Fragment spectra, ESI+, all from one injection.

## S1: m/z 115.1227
- dominant [50-100%]: 98.0963 [C6H12N+] 115.1228 [precursor]
- major [15-50%]: 88.0391 90.9474 91.9480 97.0645
- minor [4-15%]: 81.0695 87.0438 87.0551 98.0598
What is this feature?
Likely formula C6H14N2 ([M+H]+, ion C6H15N2+). RT 21 s.
Possible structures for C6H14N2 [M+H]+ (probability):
  1,2-Cyclohexanediamine, NC1CCCCC1N (0.40)
  2-Piperidinemethanamine, NCC1CCCCN1 (0.05)
  3-methylcyclopentane-1,1-diamine, CC1CCC(N)(N)C1 (0.04)
  other (0.51)

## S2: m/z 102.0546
- dominant [50-100%]: 84.0444 [C4H6NO+] 102.0547 [precursor]
- major [15-50%]: 79.0179 85.0284 [C4H5O2+] 88.0230
- minor [4-15%]: 84.0807 97.0075
- trace [0-4%]: 78.9971 85.0648
What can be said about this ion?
Likely formula C4H7NO2 ([M+H]+, ion C4H8NO2+). RT 25 s.
Possible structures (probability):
  .gamma.-Amino-.beta.-hydroxybutyric acid, NCC(O)CC(=O)O as [M+H-H2O]+ (0.19)
  4-aminobut-2-enoic acid, NCC=CC(=O)O as [M+H]+ (0.04)
  3-iminobutanoic acid, CC(=N)CC(=O)O as [M+H]+ (0.03)
  other (0.74)

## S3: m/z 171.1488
- dominant [50-100%]: 89.0708 [C3H9N2O+] 171.1488 [precursor]
- major [15-50%]: 88.9524
- minor [4-15%]: 83.0855 [C6H11+] 100.1119 [C6H14N+] 106.9629 124.9732 126.0547 147.9689 147.9893
What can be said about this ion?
Likely formula C9H18N2O ([M+H]+, ion C9H19N2O+). RT 156 s.
Possible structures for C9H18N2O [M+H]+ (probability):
  2-amino-N-cyclohexylpropanamide, CC(N)C(=O)NC1CCCCC1 (0.14)
  1-Cyclohexyl-3-ethylurea, CCNC(=O)NC1CCCCC1 (0.06)
  other (0.80)

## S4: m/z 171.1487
- dominant [50-100%]: 89.0708 [C3H9N2O+] 171.1488 [precursor]
- major [15-50%]: 88.9524
- minor [4-15%]: 83.0855 [C6H11+] 86.0599 [C4H8NO+] 100.1118 [C6H14N+] 106.9628 126.0548 147.9690 165.9793
What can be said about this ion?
Likely formula C9H18N2O ([M+H]+, ion C9H19N2O+). RT 103 s.
Possible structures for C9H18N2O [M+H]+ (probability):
  2-amino-N-cyclohexylpropanamide, CC(N)C(=O)NC1CCCCC1 (0.14)
  1-Cyclohexyl-3-ethylurea, CCNC(=O)NC1CCCCC1 (0.06)
  other (0.80)

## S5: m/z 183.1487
- dominant [50-100%]: 156.1380 [C9H18NO+]
- major [15-50%]: 113.9634 183.1488 [precursor]
- minor [4-15%]: 85.0647 [C5H9O+] 90.9474 100.0754 [C5H10NO+] 131.9739 141.9583 159.9687
What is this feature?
Likely formula C10H18N2O ([M+H]+, ion C10H19N2O+). RT 163 s.

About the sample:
Organism or sample type: Homo sapiens
Instrument: Q Exactive
Method: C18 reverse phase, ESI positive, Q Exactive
Clinical group: no disease reported
Extract: methanol-water (1:1)
Material: tooth powder
Data set: phase2 1000 teeth
